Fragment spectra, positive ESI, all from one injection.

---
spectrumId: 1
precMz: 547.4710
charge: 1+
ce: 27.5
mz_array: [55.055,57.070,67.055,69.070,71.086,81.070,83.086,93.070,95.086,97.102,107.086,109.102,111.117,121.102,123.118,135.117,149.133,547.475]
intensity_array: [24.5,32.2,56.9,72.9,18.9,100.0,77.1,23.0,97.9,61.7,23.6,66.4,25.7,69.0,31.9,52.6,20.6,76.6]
annotation: ["C4H7+","C4H9+","C5H7+","C5H9+","C5H11+","C6H9+","C6H11+","C7H9+","C7H11+","C7H13+","C8H11+","C8H13+","C8H15+","C9H13+","C9H15+","C10H15+","C11H17+","precursor"]
-> Composition C35H63O4+; not identified further. Class: Glycerolipids. Elutes at 19.6 min.

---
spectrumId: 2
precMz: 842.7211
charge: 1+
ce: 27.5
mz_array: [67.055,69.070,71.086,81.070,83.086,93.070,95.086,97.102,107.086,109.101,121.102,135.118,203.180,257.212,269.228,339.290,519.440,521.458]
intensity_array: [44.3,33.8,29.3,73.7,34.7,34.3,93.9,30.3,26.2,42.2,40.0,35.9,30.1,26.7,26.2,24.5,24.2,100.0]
annotation: ["C5H7+","C5H9+","C5H11+","C6H9+","C6H11+","C7H9+","C7H11+","C7H13+","C8H11+","C8H13+","C9H13+","C10H15+","C15H23+","C15H29O3+","C20H29+","C21H39O3+","C33H59O4+","C33H61O4+"]
-> triacylglycerol; TG 50:5; C53H92O6; [M+NH4]+. Elutes at 19.6 min.

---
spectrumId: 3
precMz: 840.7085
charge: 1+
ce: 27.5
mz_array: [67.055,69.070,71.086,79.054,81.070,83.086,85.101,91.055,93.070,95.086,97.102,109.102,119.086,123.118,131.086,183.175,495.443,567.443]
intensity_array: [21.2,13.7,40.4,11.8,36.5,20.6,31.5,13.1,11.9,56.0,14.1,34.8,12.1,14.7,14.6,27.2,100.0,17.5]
annotation: ["C5H7+","C5H9+","C5H11+","C6H7+","C6H9+","C6H11+","C6H13+","C7H7+","C7H9+","C7H11+","C7H13+","C8H13+","C9H11+","C9H15+","C10H11+","C12H23O+","C31H59O4+","C37H59O4+"]
-> Lipid: TG 50:6 (C53H90O6, [M+NH4]+). Elutes at 19.2 min.

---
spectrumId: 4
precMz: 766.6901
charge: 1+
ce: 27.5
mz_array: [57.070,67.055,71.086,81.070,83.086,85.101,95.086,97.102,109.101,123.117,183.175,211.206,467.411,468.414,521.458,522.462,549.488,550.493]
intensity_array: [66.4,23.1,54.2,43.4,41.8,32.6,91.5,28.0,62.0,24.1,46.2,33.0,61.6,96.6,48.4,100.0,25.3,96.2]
annotation: ["C4H9+","C5H7+","C5H11+","C6H9+","C6H11+","C6H13+","C7H11+","C7H13+","C8H13+","C9H15+","C12H23O+","C14H27O+","C29H55O4+",null,"C33H61O4+",null,"C35H65O4+",null]
-> Level 3: TG 44:1 | C47H88O6 | [M+NH4]+. Elutes at 19.5 min.

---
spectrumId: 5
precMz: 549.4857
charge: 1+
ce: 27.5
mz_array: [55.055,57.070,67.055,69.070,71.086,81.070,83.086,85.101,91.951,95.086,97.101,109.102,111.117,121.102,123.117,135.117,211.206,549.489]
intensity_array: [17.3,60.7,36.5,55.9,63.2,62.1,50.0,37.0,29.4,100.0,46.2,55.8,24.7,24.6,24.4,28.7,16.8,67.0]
annotation: ["C4H7+","C4H9+","C5H7+","C5H9+","C5H11+","C6H9+","C6H11+","C6H13+",null,"C7H11+","C7H13+","C8H13+","C8H15+","C9H13+","C9H15+","C10H15+","C14H27O+","precursor"]
-> Composition C35H65O4+; not identified further. Class: Glycerolipids. Elutes at 19.5 min.

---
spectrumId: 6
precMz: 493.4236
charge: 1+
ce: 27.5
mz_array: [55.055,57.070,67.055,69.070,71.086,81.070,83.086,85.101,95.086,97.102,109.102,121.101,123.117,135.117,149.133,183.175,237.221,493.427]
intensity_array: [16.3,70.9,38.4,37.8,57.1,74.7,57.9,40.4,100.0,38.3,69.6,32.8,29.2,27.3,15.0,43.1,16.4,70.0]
annotation: ["C4H7+","C4H9+","C5H7+","C5H9+","C5H11+","C6H9+","C6H11+","C6H13+","C7H11+","C7H13+","C8H13+","C9H13+","C9H15+","C10H15+","C11H17+","C12H23O+","C16H29O+","precursor"]
-> Ion formula probably C31H57O4+. Elutes at 19.5 min.

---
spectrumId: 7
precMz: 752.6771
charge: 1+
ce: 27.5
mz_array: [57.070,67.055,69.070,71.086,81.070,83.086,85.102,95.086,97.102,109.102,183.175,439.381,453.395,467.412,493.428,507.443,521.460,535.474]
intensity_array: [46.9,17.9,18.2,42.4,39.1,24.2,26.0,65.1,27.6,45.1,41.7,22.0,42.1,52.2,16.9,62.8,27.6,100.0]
annotation: ["C4H9+","C5H7+","C5H9+","C5H11+","C6H9+","C6H11+","C6H13+","C7H11+","C7H13+","C8H13+","C12H23O+","C27H51O4+","C28H53O4+","C29H55O4+","C31H57O4+","C32H59O4+","C33H61O4+","C34H63O4+"]
-> Lipid: TG 43:1 (C46H86O6, [M+NH4]+). Elutes at 19.2 min.

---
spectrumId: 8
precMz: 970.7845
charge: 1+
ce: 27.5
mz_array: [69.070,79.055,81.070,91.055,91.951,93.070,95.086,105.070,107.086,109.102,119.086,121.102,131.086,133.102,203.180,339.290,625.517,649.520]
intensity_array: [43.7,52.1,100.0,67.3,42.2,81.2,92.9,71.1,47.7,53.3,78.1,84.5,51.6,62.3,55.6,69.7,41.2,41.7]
annotation: ["C5H9+","C6H7+","C6H9+","C7H7+",null,"C7H9+","C7H11+","C8H9+","C8H11+","C8H13+","C9H11+","C9H13+","C10H11+","C10H13+","C15H23+","C21H39O3+","C41H69O4+","C43H69O4+"]
-> Ion formula probably C63H104NO6+. Elutes at 19.8 min.

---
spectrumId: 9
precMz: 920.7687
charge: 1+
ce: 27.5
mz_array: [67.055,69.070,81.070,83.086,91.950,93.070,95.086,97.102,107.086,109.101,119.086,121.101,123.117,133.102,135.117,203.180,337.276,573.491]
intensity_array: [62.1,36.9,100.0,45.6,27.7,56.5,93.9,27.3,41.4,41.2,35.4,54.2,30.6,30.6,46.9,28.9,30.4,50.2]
annotation: ["C5H7+","C5H9+","C6H9+","C6H11+",null,"C7H9+","C7H11+","C7H13+","C8H11+","C8H13+","C9H11+","C9H13+","C9H15+","C10H13+","C10H15+","C15H23+","C21H37O3+","C37H65O4+"]
-> triacylglycerol; TG 56:8; C59H98O6; [M+NH4]+. Elutes at 19.8 min.

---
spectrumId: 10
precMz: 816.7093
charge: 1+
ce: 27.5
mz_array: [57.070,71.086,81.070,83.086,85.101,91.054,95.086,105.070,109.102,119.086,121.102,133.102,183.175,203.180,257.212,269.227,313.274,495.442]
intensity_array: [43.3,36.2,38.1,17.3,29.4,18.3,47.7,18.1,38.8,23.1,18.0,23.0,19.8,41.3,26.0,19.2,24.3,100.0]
annotation: ["C4H9+","C5H11+","C6H9+","C6H11+","C6H13+","C7H7+","C7H11+","C8H9+","C8H13+","C9H11+","C9H13+","C10H13+","C12H23O+","C15H23+","C15H29O3+","C20H29+","C19H37O3+","C31H59O4+"]
-> Lipid: TG 48:4 (C51H90O6, [M+NH4]+). Elutes at 19.4 min.

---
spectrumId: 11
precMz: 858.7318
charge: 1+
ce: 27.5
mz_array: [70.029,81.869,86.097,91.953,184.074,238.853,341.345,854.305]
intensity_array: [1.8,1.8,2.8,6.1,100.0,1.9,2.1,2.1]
annotation: [null,null,null,null,"C5H15NO4P+",null,null,null]
-> [M+H]+ of PC O-42:1, C50H100NO7P (rule-based lipid annotation). Elutes at 19.1 min.

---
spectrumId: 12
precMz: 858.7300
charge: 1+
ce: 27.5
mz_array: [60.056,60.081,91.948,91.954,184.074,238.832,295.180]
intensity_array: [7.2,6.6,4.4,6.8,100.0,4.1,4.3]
annotation: [null,"C3H10N+",null,null,"C5H15NO4P+",null,null]
-> Lipid: PC O-42:1 (C50H100NO7P, [M+H]+). Elutes at 19.4 min.

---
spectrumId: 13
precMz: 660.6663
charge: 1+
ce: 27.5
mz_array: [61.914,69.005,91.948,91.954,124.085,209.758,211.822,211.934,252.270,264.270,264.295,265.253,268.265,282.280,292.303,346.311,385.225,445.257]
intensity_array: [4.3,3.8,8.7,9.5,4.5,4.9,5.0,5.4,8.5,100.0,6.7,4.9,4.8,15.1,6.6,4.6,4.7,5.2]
annotation: [null,null,null,null,null,null,null,null,"C17H34N+","C18H34N+",null,"C18H33O+","C17H34NO+","C18H36NO+","C20H38N+","C23H40NO+",null,null]
-> [M+H-H2O]+ of Cer 18:1;O2/26:0, C44H87NO3 (rule-based lipid annotation). Elutes at 19.1 min.

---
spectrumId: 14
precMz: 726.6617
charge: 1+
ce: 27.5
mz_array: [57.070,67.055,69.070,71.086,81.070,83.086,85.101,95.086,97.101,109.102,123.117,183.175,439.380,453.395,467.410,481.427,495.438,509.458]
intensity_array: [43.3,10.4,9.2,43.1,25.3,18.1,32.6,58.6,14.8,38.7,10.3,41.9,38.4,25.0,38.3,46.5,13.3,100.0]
annotation: ["C4H9+","C5H7+","C5H9+","C5H11+","C6H9+","C6H11+","C6H13+","C7H11+","C7H13+","C8H13+","C9H15+","C12H23O+","C27H51O4+","C28H53O4+","C29H55O4+","C30H57O4+","C31H59O4+","C32H61O4+"]
-> [M+NH4]+ of TG 41:0, C44H84O6 (rule-based lipid annotation). Elutes at 19.2 min.

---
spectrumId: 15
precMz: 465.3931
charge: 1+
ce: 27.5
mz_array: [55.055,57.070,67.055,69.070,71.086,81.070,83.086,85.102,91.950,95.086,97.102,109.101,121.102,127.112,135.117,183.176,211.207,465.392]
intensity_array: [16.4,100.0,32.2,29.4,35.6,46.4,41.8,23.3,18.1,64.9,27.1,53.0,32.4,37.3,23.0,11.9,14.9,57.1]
annotation: ["C4H7+","C4H9+","C5H7+","C5H9+","C5H11+","C6H9+","C6H11+","C6H13+",null,"C7H11+","C7H13+","C8H13+","C9H13+","C8H15O+","C10H15+","C12H23O+","C14H27O+","precursor"]
-> C29H53O4+; most likely C29H54O5 as [M+H-H2O]+. No structure assigned. Class: Glycerolipids. Elutes at 18.9 min.

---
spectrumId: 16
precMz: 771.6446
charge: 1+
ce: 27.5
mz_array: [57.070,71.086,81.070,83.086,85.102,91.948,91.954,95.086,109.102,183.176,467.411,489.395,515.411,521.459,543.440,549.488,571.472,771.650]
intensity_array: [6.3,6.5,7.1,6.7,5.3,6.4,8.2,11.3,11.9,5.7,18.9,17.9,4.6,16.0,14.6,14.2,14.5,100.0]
annotation: ["C4H9+","C5H11+","C6H9+","C6H11+","C6H13+",null,null,"C7H11+","C8H13+","C12H23O+",null,null,"C31H56NaO4+",null,"C33H60NaO4+",null,"C35H64NaO4+","precursor"]
-> C47H88NaO6+; most likely C47H88O6 as [M+Na]+. No structure assigned. Class: Glycerolipids. Elutes at 19.6 min.

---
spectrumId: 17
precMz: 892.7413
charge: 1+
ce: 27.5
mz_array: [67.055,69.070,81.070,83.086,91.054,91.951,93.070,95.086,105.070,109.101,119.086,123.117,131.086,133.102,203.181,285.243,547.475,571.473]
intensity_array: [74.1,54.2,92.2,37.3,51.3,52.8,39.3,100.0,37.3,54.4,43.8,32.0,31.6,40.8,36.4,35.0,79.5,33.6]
annotation: ["C5H7+","C5H9+","C6H9+","C6H11+","C7H7+",null,"C7H9+","C7H11+","C8H9+","C8H13+","C9H11+","C9H15+","C10H11+","C10H13+","C15H23+","C17H33O3+","C35H63O4+","C37H63O4+"]
-> Composition C57H98NO6+; not identified further. Class: Glycerolipids. Elutes at 19.3 min.

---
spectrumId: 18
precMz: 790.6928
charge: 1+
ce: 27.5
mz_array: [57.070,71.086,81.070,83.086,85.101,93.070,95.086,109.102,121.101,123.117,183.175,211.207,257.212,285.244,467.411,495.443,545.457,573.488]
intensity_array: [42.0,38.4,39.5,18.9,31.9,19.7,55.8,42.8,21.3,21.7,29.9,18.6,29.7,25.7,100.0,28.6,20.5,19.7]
annotation: ["C4H9+","C5H11+","C6H9+","C6H11+","C6H13+","C7H9+","C7H11+","C8H13+","C9H13+","C9H15+","C12H23O+","C14H27O+","C15H29O3+","C17H33O3+","C29H55O4+","C31H59O4+","C35H61O4+","C37H65O4+"]
-> triacylglycerol; TG 46:3; C49H88O6; [M+NH4]+. Elutes at 19.2 min.

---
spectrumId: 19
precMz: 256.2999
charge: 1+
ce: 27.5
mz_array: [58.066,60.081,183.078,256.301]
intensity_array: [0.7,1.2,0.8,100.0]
annotation: ["C3H8N+","C3H10N+",null,"precursor"]
-> Composition C17H38N+; not identified further. Class: Organonitrogen compounds. Elutes at 19.3 min.

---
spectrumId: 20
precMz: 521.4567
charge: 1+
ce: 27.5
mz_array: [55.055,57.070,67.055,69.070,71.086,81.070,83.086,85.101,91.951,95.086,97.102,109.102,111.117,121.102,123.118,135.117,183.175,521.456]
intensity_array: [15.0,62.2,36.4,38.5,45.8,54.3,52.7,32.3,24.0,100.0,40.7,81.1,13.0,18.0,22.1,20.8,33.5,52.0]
annotation: ["C4H7+","C4H9+","C5H7+","C5H9+","C5H11+","C6H9+","C6H11+","C6H13+",null,"C7H11+","C7H13+","C8H13+","C8H15+","C9H13+","C9H15+","C10H15+","C12H23O+","precursor"]
-> C33H61O4+; most likely C33H62O5 as [M+H-H2O]+. No structure assigned. Elutes at 19.5 min.

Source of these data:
Organism or sample type: Mus musculus
Instrument: Thermo Q Exactive Orbitrap
Study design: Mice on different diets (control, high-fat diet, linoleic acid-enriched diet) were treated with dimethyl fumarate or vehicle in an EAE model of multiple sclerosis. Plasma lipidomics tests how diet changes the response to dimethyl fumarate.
Sample: medium: linoleic acid-enriched diet; treatment: dimethyl fumarate; material: blood plasma; sample source: Plasma; diet: LA
Title: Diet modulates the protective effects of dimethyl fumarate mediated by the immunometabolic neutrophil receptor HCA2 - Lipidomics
